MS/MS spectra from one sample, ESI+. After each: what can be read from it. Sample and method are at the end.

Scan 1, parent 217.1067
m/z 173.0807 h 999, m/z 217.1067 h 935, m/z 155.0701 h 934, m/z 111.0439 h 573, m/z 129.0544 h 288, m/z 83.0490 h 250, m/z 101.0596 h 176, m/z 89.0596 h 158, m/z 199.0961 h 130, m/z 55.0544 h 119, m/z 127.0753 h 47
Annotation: The ion is C10H17O5+. It comes off at 48 s.
Annotated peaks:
55.0544 = C4H7+ loss of C6H10O5
83.0490 = C5H7O+ loss of C5H10O4
89.0596 = C4H9O2+ loss of C6H8O3
101.0596 = C5H9O2+ loss of C5H8O3
111.0439 = C6H7O2+ loss of C4H10O3
127.0753 = C7H11O2+ loss of C3H6O3
129.0544 = C6H9O3+ loss of C4H8O2
155.0701 = C8H11O3+ loss of C2H6O2
173.0807 = C8H13O4+ loss of C2H4O
199.0961 = C10H15O4+ loss of H2O
217.1067 = C10H17O5+ precursor

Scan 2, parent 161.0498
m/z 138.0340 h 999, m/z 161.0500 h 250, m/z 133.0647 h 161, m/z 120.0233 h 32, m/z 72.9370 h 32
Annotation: No confident match or formula. It comes off at 53 s.

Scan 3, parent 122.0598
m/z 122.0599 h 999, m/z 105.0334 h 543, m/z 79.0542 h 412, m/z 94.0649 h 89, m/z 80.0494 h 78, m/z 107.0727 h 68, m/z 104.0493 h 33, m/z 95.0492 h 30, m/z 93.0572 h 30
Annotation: The ion is C7H8NO+. It comes off at 53 s.
Annotated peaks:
79.0542 = C6H7+ loss of HNCO
80.0494 = C5H6N+ loss of C2H2O
94.0649 = C6H8N+ loss of CO
95.0492 = C6H7O+ loss of HCN
104.0493 = C7H6N+ loss of H2O
105.0334 = C7H5O+ loss of NH3
122.0599 = C7H8NO+ precursor

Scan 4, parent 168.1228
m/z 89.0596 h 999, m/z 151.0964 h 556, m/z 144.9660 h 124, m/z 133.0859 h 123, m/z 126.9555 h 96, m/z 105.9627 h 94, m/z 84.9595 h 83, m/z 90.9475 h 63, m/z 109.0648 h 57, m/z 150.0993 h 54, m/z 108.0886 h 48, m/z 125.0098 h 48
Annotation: The ion is C6H18NO4+. Another ion of the same compound would help confirm this. It comes off at 53 s.
Annotated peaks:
89.0596 = C4H9O2+ loss of C2H9NO2
133.0859 = C6H13O3+ loss of H2O + NH3
151.0964 = C6H15O4+ loss of NH3

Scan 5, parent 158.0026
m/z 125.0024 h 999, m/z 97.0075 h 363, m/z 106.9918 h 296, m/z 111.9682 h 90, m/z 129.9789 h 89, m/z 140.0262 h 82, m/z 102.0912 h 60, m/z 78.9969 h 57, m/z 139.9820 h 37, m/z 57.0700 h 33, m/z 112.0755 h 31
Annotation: Not annotated. It comes off at 55 s.

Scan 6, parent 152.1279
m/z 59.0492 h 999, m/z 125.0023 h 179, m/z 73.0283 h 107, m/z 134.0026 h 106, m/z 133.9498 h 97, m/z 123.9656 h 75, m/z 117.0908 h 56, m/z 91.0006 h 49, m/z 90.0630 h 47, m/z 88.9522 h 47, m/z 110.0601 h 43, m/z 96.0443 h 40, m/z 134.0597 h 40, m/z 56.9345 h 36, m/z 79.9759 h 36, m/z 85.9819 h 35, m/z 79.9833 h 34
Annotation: Likely formula C6H14O3 ([M+NH4]+, ion C6H18NO3+). Class: Organooxygen compounds. It comes off at 56 s.
Ranked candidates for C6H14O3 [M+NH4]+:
1,1'-oxydi-2-propanol, CC(O)COCC(C)O, p=7%
Diglyme, COCCOCCOC, p=4%
none of these, p=89%
Annotated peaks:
59.0492 = C3H7O+ loss of C3H11NO2
73.0283 = C3H5O2+ loss of C3H13NO
117.0908 = C6H13O2+ loss of H2O + NH3

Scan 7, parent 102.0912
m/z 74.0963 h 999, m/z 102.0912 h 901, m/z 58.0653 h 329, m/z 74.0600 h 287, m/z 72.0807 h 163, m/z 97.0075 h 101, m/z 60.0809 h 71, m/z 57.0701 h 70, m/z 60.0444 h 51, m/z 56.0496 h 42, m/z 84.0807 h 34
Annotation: The ion is C5H12NO+. It comes off at 59 s.
Annotated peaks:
56.0496 = C3H6N+ loss of C2H6O
57.0701 = C4H9+ loss of CH3NO
58.0653 = C3H8N+ loss of C2H4O
60.0444 = C2H6NO+ loss of C3H6
60.0809 = C3H10N+ loss of C2H2O
72.0807 = C4H10N+ loss of CH2O
74.0600 = C3H8NO+ loss of C2H4
74.0963 = C4H12N+ loss of CO
102.0912 = C5H12NO+ precursor

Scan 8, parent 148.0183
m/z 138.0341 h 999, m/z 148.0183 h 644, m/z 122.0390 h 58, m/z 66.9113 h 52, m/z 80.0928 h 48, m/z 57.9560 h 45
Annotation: Unknown. It comes off at 61 s.

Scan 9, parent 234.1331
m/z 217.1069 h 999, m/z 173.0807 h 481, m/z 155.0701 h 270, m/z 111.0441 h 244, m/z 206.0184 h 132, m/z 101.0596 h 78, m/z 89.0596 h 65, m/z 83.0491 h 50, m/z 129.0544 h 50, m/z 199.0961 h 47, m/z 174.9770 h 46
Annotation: The ion is C10H20NO5+. It comes off at 63 s.
Annotated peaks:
83.0491 = C5H7O+ loss of C5H13NO4
89.0596 = C4H9O2+ loss of C6H11NO3
101.0596 = C5H9O2+ loss of C5H11NO3
111.0441 = C6H7O2+ loss of C4H13NO3
129.0544 = C6H9O3+ loss of C4H11NO2
155.0701 = C8H11O3+ loss of C2H9NO2
173.0807 = C8H13O4+ loss of C2H7NO
199.0961 = C10H15O4+ loss of H2O + NH3
217.1069 = C10H17O5+ loss of NH3

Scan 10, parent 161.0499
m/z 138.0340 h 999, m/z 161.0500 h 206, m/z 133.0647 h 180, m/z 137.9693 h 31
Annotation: Unassigned. It comes off at 63 s.

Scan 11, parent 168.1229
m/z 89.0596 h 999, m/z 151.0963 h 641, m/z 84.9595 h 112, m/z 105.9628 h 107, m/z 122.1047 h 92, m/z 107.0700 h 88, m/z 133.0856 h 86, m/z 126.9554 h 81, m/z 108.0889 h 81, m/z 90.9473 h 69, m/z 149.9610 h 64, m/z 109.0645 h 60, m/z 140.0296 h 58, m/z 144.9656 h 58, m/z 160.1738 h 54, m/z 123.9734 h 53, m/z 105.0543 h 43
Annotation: The ion is C6H18NO4+. Another ion of the same compound would help confirm this. It comes off at 64 s.
Annotated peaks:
89.0596 = C4H9O2+ loss of C2H9NO2
105.0543 = C4H9O3+ loss of C2H9NO
107.0700 = C4H11O3+ loss of C2H7NO
133.0856 = C6H13O3+ loss of H2O + NH3
151.0963 = C6H15O4+ loss of NH3

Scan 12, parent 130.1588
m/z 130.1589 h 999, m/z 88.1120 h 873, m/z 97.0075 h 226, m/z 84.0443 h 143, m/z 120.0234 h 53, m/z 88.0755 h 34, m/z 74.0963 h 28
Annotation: The ion is C8H20N+. It comes off at 66 s.
Annotated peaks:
88.1120 = C5H14N+ loss of C3H6
130.1589 = C8H20N+ precursor

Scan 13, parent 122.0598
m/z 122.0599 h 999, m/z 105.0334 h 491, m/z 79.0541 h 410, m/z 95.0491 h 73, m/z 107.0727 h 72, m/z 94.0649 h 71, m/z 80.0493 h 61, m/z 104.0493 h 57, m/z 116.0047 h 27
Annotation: The ion is C7H8NO+. It comes off at 66 s.
Annotated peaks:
79.0541 = C6H7+ loss of HNCO
80.0493 = C5H6N+ loss of C2H2O
94.0649 = C6H8N+ loss of CO
95.0491 = C6H7O+ loss of HCN
104.0493 = C7H6N+ loss of H2O
105.0334 = C7H5O+ loss of NH3
122.0599 = C7H8NO+ precursor

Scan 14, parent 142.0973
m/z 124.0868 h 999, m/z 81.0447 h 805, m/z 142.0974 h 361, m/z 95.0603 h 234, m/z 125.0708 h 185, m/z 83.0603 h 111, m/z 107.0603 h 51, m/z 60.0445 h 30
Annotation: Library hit: Histidinol; C6H11N3O; [M+H]+; OCC(N)Cc1cnc[nH]1. It comes off at 71 s.
Annotated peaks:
60.0445 = C2H6NO+ loss of C4H6N2
81.0447 = C4H5N2+ (piece *Cc1cnc[nH]1)
83.0603 = C4H7N2+ (piece *Cc1cnc[nH]1)
95.0603 = C5H7N2+ loss of CH5NO
107.0603 = C6H7N2+ loss of H2O + NH3
124.0868 = C6H10N3+ loss of H2O
125.0708 = C6H9N2O+ loss of NH3
142.0974 = C6H12N3O+ precursor

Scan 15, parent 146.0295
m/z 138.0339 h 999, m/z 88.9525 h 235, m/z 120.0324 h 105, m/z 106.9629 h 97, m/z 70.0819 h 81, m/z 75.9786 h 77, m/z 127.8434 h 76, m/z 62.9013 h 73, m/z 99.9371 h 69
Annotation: Unassigned. It comes off at 72 s.

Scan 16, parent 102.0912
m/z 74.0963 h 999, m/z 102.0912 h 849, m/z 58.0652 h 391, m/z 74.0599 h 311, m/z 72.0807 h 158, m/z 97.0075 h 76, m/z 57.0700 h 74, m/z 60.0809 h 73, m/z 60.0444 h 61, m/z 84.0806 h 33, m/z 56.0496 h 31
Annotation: The ion is C5H12NO+. It comes off at 73 s.
Annotated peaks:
57.0700 = C4H9+ loss of CH3NO
58.0652 = C3H8N+ loss of C2H4O
60.0444 = C2H6NO+ loss of C3H6
60.0809 = C3H10N+ loss of C2H2O
72.0807 = C4H10N+ loss of CH2O
74.0599 = C3H8NO+ loss of C2H4
74.0963 = C4H12N+ loss of CO
102.0912 = C5H12NO+ precursor

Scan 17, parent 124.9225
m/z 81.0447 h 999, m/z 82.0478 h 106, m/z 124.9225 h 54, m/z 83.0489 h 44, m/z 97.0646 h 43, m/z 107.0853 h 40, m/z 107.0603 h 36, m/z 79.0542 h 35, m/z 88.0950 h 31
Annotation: Not annotated. It comes off at 78 s.

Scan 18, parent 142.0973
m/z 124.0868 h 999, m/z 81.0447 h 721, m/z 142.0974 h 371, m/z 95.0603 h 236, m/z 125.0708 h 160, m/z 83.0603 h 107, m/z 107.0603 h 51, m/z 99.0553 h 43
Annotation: Neutral formula C6H11N3O ([M+H]+); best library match Histidinol, SMILES NC(CO)Cc1cnc[nH]1. It comes off at 81 s.
Annotated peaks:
81.0447 = C4H5N2+ (piece *Cc1cnc[nH]1)
83.0603 = C4H7N2+ (piece *Cc1cnc[nH]1)
95.0603 = C5H7N2+ loss of CH5NO
99.0553 = C4H7N2O+ loss of C2H5N
107.0603 = C6H7N2+ loss of H2O + NH3
124.0868 = C6H10N3+ loss of H2O
125.0708 = C6H9N2O+ loss of NH3
142.0974 = C6H12N3O+ precursor

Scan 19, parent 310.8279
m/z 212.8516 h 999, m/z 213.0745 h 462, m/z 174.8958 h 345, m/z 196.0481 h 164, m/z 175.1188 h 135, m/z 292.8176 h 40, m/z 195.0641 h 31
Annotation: No annotation. It comes off at 82 s.

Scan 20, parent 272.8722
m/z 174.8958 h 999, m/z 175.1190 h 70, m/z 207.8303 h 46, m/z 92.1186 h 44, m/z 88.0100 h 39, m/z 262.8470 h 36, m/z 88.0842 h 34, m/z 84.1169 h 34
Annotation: Not annotated. It comes off at 83 s.

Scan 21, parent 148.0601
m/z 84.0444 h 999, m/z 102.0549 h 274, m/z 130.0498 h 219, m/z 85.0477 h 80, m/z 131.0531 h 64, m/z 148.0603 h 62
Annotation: [M+H]+ of glutamic acid (C5H9NO4); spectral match. NC(CCC(=O)O)C(=O)O. It comes off at 89 s.
Annotated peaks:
84.0444 = C4H6NO+ loss of CH2O2 + H2O
102.0549 = C4H8NO2+ loss of CH2O2
130.0498 = C5H8NO3+ loss of H2O
148.0603 = C5H10NO4+ precursor

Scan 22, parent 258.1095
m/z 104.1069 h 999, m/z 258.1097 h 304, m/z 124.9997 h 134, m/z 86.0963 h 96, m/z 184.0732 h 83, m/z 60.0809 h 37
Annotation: [M]+ of Glycero-3-phosphocholine (C8H21NO6P); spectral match. C(COP(=O)(O)OCC(O)CO)[N+](C)(C)C. It comes off at 89 s.
Annotated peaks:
60.0809 = C3H10N+ loss of C5H11O6P
86.0963 = C5H12N+ loss of C3H9O6P
104.1069 = C5H14NO+ loss of C3H7O5P
124.9997 = C2H6O4P+ loss of C6H15NO2
184.0732 = C5H15NO4P+ loss of C3H6O2
258.1097 = C8H21NO6P+ precursor

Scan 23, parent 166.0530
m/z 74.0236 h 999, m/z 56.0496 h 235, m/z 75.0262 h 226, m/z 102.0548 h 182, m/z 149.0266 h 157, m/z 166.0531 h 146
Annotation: Putatively Methionine sulfoxide (C5H11NO3S, [M+H]+): C[S+]([O-])CCC(N)C(=O)O. It comes off at 94 s.
Annotated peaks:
56.0496 = C3H6N+ loss of C2H6O3S
74.0236 = C2H4NO2+ loss of C3H8OS
102.0548 = C4H8NO2+ (piece *CCC(N)C(=O)O)
149.0266 = C5H9O3S+ loss of NH3
166.0531 = C5H12NO3S+ precursor

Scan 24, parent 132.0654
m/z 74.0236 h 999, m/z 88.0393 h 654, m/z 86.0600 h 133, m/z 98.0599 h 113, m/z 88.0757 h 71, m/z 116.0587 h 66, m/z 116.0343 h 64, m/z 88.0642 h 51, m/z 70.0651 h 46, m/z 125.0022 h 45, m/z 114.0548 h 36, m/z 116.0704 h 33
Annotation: The ion is C5H10NO3+. Class: Carboxylic acids and derivatives. It comes off at 95 s.
Annotated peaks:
70.0651 = C4H8N+ loss of CH2O3
74.0236 = C2H4NO2+ loss of C3H6O
86.0600 = C4H8NO+ loss of CH2O2
88.0393 = C3H6NO2+ loss of C2H4O
88.0757 = C4H10NO+ loss of CO2
116.0343 = C4H6NO3+ loss of CH4

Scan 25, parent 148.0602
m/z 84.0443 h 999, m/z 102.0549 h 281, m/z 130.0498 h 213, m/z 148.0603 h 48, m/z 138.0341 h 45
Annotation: [M+H]+, C5H9NO4, NC(CCC(=O)O)C(=O)O, glutamic acid [level 2]. It comes off at 100 s.
Annotated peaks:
84.0443 = C4H6NO+ loss of CH2O2 + H2O
102.0549 = C4H8NO2+ loss of CH2O2
130.0498 = C5H8NO3+ loss of H2O
148.0603 = C5H10NO4+ precursor

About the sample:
Organism: Komagataella phaffii
Instrument: Q Exactive HF
Study design: Untargeted LC-MS/MS metabolomics of the yeast Komagataella phaffii measured in positive ion mode on a reverse phase column. The runs are three replicate injections with no treatment groups.
Sample: method: reverse phase, positive mode, DDA, Q Exactive HF
Title: Komagataella phaffii metabolites RP ACN
